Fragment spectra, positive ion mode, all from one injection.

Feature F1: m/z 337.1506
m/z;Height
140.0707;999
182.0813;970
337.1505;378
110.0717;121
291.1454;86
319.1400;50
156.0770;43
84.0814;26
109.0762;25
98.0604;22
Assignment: Likely formula C15H20N4O5 ([M+H]+, ion C15H21N4O5+). It comes off at 2.2 min.
Assigned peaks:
- 337.1505 C15H21N4O5+ (precursor)
- 319.1400 C15H19N4O4+ loss of H2O
- 291.1454 C14H19N4O3+ loss of CH2O2
- 182.0813 C9H12NO3+
- 156.0770 C6H10N3O2+
- 140.0707 C7H10NO2+
- 110.0717 C5H8N3+

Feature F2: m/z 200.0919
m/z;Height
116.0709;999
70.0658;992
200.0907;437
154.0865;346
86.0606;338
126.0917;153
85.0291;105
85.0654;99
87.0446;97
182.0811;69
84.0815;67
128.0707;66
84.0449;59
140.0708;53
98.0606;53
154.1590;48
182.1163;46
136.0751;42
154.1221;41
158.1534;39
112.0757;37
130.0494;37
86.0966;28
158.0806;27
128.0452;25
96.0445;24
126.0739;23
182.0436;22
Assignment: Likely formula C9H13NO4 ([M+H]+, ion C9H14NO4+). Class: Carboxylic acids and derivatives. It comes off at 2.7 min.
Assigned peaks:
- 200.0907 C9H14NO4+ (precursor)
- 182.0811 C9H12NO3+ loss of H2O
- 154.0865 C8H12NO2+ loss of CH2O2
- 140.0708 C7H10NO2+ loss of C2H4O2
- 136.0751 C8H10NO+ loss of CH2O2 + H2O
- 128.0707 C6H10NO2+ loss of C3H4O2
- 126.0917 C7H12NO+ loss of C2H2O3
- 116.0709 C5H10NO2+ loss of C4H4O2
- 98.0606 C5H8NO+
- 87.0446 C4H7O2+
- 86.0606 C4H8NO+
- 85.0654 C5H9O+
- 85.0291 C4H5O2+
- 84.0815 C5H10N+
- 84.0449 C4H6NO+
- 70.0658 C4H8N+
Chance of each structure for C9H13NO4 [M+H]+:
- 1-(3-oxobutanoyl)pyrrolidine-2-carboxylic acid, CC(=O)CC(=O)N1CCCC1C(=O)O (in silico), p=0.14
- 1-(4-oxobutanoyl)pyrrolidine-2-carboxylic acid, O=CCCC(=O)N1CCCC1C(=O)O, p=0.06
- (2-oxo-2-pyrrolidin-2-ylacetyl) propanoate, CCC(=O)OC(=O)C(=O)C1CCCN1, p=0.06
- none of these, p=0.74

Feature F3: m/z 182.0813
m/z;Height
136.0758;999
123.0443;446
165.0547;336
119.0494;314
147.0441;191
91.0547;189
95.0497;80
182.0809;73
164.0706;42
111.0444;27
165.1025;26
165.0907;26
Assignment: [M+H]+ of Tyrosine (C9H11NO3); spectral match. NC(Cc1ccc(O)cc1)C(=O)O. Belongs to Organic acids and derivatives / Carboxylic acids and derivatives. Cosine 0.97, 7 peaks. It comes off at 2.3 min.
Assigned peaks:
- 182.0809 C9H12NO3+ (precursor)
- 165.0547 C9H9O3+ loss of NH3
- 147.0441 C9H7O2+ loss of H2O + NH3
- 136.0758 C8H10NO+ loss of CH2O2
- 123.0443 C7H7O2+ loss of C2H5NO
- 119.0494 C8H7O+ loss of CH5NO2
- 95.0497 C6H7O+ loss of C3H5NO2
- 91.0547 C7H7+ loss of C2H5NO3

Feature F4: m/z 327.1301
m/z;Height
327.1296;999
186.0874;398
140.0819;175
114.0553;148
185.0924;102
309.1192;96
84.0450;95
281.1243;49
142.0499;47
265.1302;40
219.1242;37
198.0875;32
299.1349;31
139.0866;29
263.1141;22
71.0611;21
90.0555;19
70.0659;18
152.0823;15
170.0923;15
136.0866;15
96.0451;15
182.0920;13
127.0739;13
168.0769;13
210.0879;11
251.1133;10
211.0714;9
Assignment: Ion formula C13H19N4O6+; adduct and structure open. It comes off at 2.7 min.
Assigned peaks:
- 327.1296 C13H19N4O6+ (precursor)
- 309.1192 C13H17N4O5+ loss of H2O
- 299.1349 C12H19N4O5+ loss of CO
- 281.1243 C12H17N4O4+ loss of CH2O2
- 265.1302 C12H17N4O3+ loss of CH2O3
- 263.1141 C12H15N4O3+ loss of CH2O2 + H2O
- 219.1242 C11H15N4O+
- 198.0875 C8H12N3O3+
- 186.0874 C7H12N3O3+
- 185.0924 C8H13N2O3+
- 142.0499 C6H8NO3+
- 140.0819 C6H10N3O+
- 139.0866 C7H11N2O+
- 114.0553 C5H8NO2+
- 90.0555 C3H8NO2+
- 84.0450 C4H6NO+
- 71.0611 C3H7N2+
- 70.0659 C4H8N+

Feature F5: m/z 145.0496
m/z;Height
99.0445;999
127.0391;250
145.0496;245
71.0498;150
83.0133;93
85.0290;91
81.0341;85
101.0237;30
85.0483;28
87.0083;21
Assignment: Ion formula C6H9O4+; adduct and structure open. It comes off at 3.5 min.
Assigned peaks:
- 145.0496 C6H9O4+ (precursor)
- 127.0391 C6H7O3+ loss of H2O
- 99.0445 C5H7O2+ loss of CH2O2
- 85.0290 C4H5O2+ loss of C2H4O2
- 83.0133 C4H3O2+ loss of C2H6O2
- 81.0341 C5H5O+ loss of CH2O2 + H2O
- 71.0498 C4H7O+ loss of C2H2O3

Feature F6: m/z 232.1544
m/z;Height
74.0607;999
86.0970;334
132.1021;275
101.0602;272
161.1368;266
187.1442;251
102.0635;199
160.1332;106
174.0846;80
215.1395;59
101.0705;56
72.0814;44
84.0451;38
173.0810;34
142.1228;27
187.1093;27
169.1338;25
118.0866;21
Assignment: Ion formula C11H22NO4+; adduct and structure open. Class: Carboxylic acids and derivatives. It comes off at 3.1 min.
Assigned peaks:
- 160.1332 C8H18NO2+ loss of C3H4O2
- 132.1021 C6H14NO2+
- 101.0602 C5H9O2+
- 86.0970 C5H12N+
- 74.0607 C3H8NO+
- 72.0814 C4H10N+

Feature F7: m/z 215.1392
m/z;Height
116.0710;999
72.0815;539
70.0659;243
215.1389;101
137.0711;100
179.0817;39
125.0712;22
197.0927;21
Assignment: Likely formula C10H18N2O3 ([M+H]+, ion C10H19N2O3+). Class: Carboxylic acids and derivatives. It comes off at 2.6 min.
Assigned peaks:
- 215.1389 C10H19N2O3+ (precursor)
- 137.0711 C7H9N2O+ loss of C3H10O2
- 116.0710 C5H10NO2+ loss of C5H9NO
- 72.0815 C4H10N+
- 70.0659 C4H8N+

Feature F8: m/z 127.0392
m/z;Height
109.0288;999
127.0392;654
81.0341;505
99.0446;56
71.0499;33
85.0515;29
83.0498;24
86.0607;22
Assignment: Ion formula C6H7O3+; adduct and structure open. It comes off at 2.5 min.
Assigned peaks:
- 127.0392 C6H7O3+ (precursor)
- 109.0288 C6H5O2+ loss of H2O
- 99.0446 C5H7O2+ loss of CO
- 81.0341 C5H5O+ loss of CH2O2

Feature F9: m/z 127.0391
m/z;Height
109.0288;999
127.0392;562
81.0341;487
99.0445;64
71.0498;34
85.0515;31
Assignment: Ion formula C6H7O3+; adduct and structure open. It comes off at 3.7 min.
Assigned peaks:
- 127.0392 C6H7O3+ (precursor)
- 109.0288 C6H5O2+ loss of H2O
- 99.0445 C5H7O2+ loss of CO
- 81.0341 C5H5O+ loss of CH2O2

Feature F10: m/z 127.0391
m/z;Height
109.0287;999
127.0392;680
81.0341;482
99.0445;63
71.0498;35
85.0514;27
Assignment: Ion formula C6H7O3+; adduct and structure open. It comes off at 3.3 min.
Assigned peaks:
- 127.0392 C6H7O3+ (precursor)
- 109.0287 C6H5O2+ loss of H2O
- 99.0445 C5H7O2+ loss of CO
- 81.0341 C5H5O+ loss of CH2O2

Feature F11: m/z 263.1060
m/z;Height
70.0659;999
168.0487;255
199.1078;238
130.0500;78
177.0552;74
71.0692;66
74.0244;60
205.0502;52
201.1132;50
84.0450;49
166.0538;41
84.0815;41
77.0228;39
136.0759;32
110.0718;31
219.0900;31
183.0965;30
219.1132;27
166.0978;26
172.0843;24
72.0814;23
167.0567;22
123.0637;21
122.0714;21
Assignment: Likely formula C10H18N2O4S ([M+H]+, ion C10H19N2O4S+). Class: Carboxylic acids and derivatives. It comes off at 2.5 min.
Assigned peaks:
- 199.1078 C9H15N2O3+ loss of CH4OS
- 168.0487 C8H10NOS+ loss of C2H9NO3
- 166.0538 C5H12NO3S+ loss of C5H7NO
- 130.0500 C5H8NO3+
- 84.0815 C5H10N+
- 84.0450 C4H6NO+
- 74.0244 C2H4NO2+
- 70.0659 C4H8N+
Chance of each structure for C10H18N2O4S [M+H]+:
- CS(=O)CCC(NC(=O)C1CCCN1)C(=O)O (in silico), p=0.21
- none of these, p=0.79

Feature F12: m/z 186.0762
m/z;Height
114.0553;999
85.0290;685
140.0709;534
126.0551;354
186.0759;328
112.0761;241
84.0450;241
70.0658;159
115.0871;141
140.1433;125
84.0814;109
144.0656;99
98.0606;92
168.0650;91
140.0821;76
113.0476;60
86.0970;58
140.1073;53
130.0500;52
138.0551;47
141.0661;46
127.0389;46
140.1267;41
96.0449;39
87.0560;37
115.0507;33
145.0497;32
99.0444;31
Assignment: Ion formula C8H12NO4+; adduct and structure open. It comes off at 3.4 min.
Assigned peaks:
- 186.0759 C8H12NO4+ (precursor)
- 168.0650 C8H10NO3+ loss of H2O
- 144.0656 C6H10NO3+ loss of C2H2O
- 140.0709 C7H10NO2+ loss of CH2O2
- 138.0551 C7H8NO2+ loss of CH4O2
- 130.0500 C5H8NO3+ loss of C3H4O
- 127.0389 C6H7O3+ loss of C2H5NO
- 126.0551 C6H8NO2+ loss of C2H4O2
- 114.0553 C5H8NO2+ loss of C3H4O2
- 112.0761 C6H10NO+ loss of C2H2O3
- 98.0606 C5H8NO+ loss of C3H4O3
- 86.0970 C5H12N+ loss of C3O4
- 85.0290 C4H5O2+
- 84.0814 C5H10N+
- 84.0450 C4H6NO+
- 70.0658 C4H8N+

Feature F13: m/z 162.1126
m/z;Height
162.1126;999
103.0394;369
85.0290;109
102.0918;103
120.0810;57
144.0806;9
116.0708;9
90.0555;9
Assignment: Ion formula C7H16NO3+; adduct and structure open. It comes off at 3.0 min.
Assigned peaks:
- 162.1126 C7H16NO3+ (precursor)
- 103.0394 C4H7O3+ loss of C3H9N
- 102.0918 C5H12NO+ loss of C2H4O2
- 85.0290 C4H5O2+ loss of C3H11NO

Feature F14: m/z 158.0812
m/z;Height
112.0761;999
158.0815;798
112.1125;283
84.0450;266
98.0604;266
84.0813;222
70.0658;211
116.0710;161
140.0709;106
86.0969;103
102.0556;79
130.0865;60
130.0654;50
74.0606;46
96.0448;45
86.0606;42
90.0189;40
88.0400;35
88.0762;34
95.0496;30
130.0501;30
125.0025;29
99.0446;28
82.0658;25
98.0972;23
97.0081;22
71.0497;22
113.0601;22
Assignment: Ion formula C7H12NO3+; adduct and structure open. Class: Carboxylic acids and derivatives. It comes off at 3.9 min.
Assigned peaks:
- 158.0815 C7H12NO3+ (precursor)
- 140.0709 C7H10NO2+ loss of H2O
- 130.0865 C6H12NO2+ loss of CO
- 116.0710 C5H10NO2+ loss of C2H2O
- 112.0761 C6H10NO+ loss of CH2O2
- 102.0556 C4H8NO2+ loss of C3H4O
- 98.0604 C5H8NO+ loss of C2H4O2
- 96.0448 C5H6NO+ loss of C2H6O2
- 86.0969 C5H12N+ loss of C2O3
- 86.0606 C4H8NO+ loss of C3H4O2
- 84.0813 C5H10N+ loss of C2H2O3
- 84.0450 C4H6NO+ loss of C3H6O2
- 74.0606 C3H8NO+ loss of C4H4O2
- 70.0658 C4H8N+ loss of C3H4O3
Chance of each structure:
- 2-(ethylamino)pentanedioic acid, CCNC(CCC(=O)O)C(=O)O as [M+H-H2O]+, p=0.10
- 1-ethyl-5-oxopyrrolidine-2-carboxylic acid, CCN1C(=O)CCC1C(=O)O as [M+H]+, p=0.06
- none of these, p=0.84

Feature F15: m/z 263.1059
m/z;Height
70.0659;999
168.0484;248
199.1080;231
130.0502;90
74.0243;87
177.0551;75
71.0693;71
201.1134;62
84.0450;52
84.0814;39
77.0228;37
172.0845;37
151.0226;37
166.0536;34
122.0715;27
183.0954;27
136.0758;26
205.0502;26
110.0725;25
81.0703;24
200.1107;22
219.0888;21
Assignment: Likely formula C10H18N2O4S ([M+H]+, ion C10H19N2O4S+). Class: Carboxylic acids and derivatives. It comes off at 2.5 min.
Assigned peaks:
- 199.1080 C9H15N2O3+ loss of CH4OS
- 168.0484 C8H10NOS+ loss of C2H9NO3
- 130.0502 C5H8NO3+
- 84.0450 C4H6NO+
- 74.0243 C2H4NO2+
- 70.0659 C4H8N+
Chance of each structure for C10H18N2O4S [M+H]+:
- CS(=O)CCC(NC(=O)C1CCCN1)C(=O)O (in silico), p=0.21
- none of these, p=0.79

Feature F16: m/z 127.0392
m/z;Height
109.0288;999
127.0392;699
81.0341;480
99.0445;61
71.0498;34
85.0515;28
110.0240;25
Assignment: Ion formula C6H7O3+; adduct and structure open. May be an in-source fragment. It comes off at 2.9 min.
Assigned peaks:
- 127.0392 C6H7O3+ (precursor)
- 109.0288 C6H5O2+ loss of H2O
- 99.0445 C5H7O2+ loss of CO
- 81.0341 C5H5O+ loss of CH2O2

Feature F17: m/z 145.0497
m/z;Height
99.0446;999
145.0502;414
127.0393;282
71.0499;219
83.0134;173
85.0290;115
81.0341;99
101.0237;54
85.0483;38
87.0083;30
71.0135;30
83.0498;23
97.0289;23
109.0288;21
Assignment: Ion formula C6H9O4+; adduct and structure open. It comes off at 2.6 min.
Assigned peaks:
- 145.0502 C6H9O4+ (precursor)
- 127.0393 C6H7O3+ loss of H2O
- 101.0237 C4H5O3+ loss of C2H4O
- 99.0446 C5H7O2+ loss of CH2O2
- 85.0290 C4H5O2+ loss of C2H4O2
- 83.0134 C4H3O2+ loss of C2H6O2
- 81.0341 C5H5O+ loss of CH2O2 + H2O
- 71.0499 C4H7O+ loss of C2H2O3

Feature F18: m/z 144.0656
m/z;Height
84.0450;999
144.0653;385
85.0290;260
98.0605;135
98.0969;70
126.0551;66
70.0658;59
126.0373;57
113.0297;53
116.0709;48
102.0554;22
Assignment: Ion formula C6H10NO3+; adduct and structure open. It comes off at 2.9 min.
Assigned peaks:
- 144.0653 C6H10NO3+ (precursor)
- 126.0551 C6H8NO2+ loss of H2O
- 116.0709 C5H10NO2+ loss of CO
- 98.0605 C5H8NO+ loss of CH2O2
- 85.0290 C4H5O2+ loss of C2H5NO
- 84.0450 C4H6NO+ loss of C2H4O2
- 70.0658 C4H8N+ loss of C2H2O3

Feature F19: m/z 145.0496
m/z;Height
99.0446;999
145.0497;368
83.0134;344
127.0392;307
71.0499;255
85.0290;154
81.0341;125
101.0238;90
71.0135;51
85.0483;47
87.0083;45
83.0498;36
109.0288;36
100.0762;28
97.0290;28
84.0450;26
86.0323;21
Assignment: Ion formula C6H9O4+; adduct and structure open. It comes off at 2.2 min.
Assigned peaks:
- 145.0497 C6H9O4+ (precursor)
- 127.0392 C6H7O3+ loss of H2O
- 101.0238 C4H5O3+ loss of C2H4O
- 99.0446 C5H7O2+ loss of CH2O2
- 87.0083 C3H3O3+ loss of C3H6O
- 85.0290 C4H5O2+ loss of C2H4O2
- 83.0134 C4H3O2+ loss of C2H6O2
- 81.0341 C5H5O+ loss of CH2O2 + H2O
- 71.0499 C4H7O+ loss of C2H2O3
- 71.0135 C3H3O2+ loss of C3H6O2

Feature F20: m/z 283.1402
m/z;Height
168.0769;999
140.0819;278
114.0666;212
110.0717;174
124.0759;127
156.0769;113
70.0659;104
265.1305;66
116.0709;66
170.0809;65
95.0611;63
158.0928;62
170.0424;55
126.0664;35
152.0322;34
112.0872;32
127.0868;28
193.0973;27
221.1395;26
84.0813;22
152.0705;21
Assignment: Likely formula C12H18N4O4 ([M+H]+, ion C12H19N4O4+). It comes off at 2.2 min.
Assigned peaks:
- 265.1305 C12H17N4O3+ loss of H2O
- 168.0769 C7H10N3O2+
- 158.0928 C6H12N3O2+
- 156.0769 C6H10N3O2+
- 140.0819 C6H10N3O+
- 124.0759 C7H10NO+
- 114.0666 C4H8N3O+
- 110.0717 C5H8N3+
- 95.0611 C5H7N2+
- 70.0659 C4H8N+

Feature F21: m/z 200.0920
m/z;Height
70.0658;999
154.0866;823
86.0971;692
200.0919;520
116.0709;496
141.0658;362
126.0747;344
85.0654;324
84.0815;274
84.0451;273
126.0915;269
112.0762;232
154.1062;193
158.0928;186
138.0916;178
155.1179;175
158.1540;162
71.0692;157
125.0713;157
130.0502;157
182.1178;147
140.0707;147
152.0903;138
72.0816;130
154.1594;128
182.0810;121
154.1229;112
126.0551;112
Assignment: Ion formula C9H14NO4+; adduct and structure open. It comes off at 3.2 min.
Assigned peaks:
- 200.0919 C9H14NO4+ (precursor)
- 182.0810 C9H12NO3+ loss of H2O
- 154.0866 C8H12NO2+ loss of CH2O2
- 140.0707 C7H10NO2+ loss of C2H4O2
- 138.0916 C8H12NO+ loss of CH2O3
- 130.0502 C5H8NO3+ loss of C4H6O
- 126.0915 C7H12NO+ loss of C2H2O3
- 126.0551 C6H8NO2+ loss of C3H6O2
- 116.0709 C5H10NO2+ loss of C4H4O2
- 112.0762 C6H10NO+ loss of C3H4O3
- 86.0971 C5H12N+
- 85.0654 C5H9O+
- 84.0815 C5H10N+
- 84.0451 C4H6NO+
- 72.0816 C4H10N+
- 70.0658 C4H8N+

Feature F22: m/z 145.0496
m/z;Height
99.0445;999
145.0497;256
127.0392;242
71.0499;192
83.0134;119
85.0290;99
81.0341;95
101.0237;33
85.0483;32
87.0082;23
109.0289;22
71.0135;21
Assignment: Ion formula C6H9O4+; adduct and structure open. It comes off at 3.1 min.
Assigned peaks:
- 145.0497 C6H9O4+ (precursor)
- 127.0392 C6H7O3+ loss of H2O
- 99.0445 C5H7O2+ loss of CH2O2
- 85.0290 C4H5O2+ loss of C2H4O2
- 83.0134 C4H3O2+ loss of C2H6O2
- 81.0341 C5H5O+ loss of CH2O2 + H2O
- 71.0499 C4H7O+ loss of C2H2O3

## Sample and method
MS platform: Q Exactive
Study design: Streptomyces species, including clavulanic acid producers, were grown on solid media and extracted with methanol (M) or PBS. Extracts were compared by untargeted LC-MS/MS to link metabolites to biosynthetic gene clusters. Runs include overexpression and knockout strains versus wild type, several media, environmental samples, media controls and blanks.
Medium: SY
Run type: medium control
Extract: PBS
Project: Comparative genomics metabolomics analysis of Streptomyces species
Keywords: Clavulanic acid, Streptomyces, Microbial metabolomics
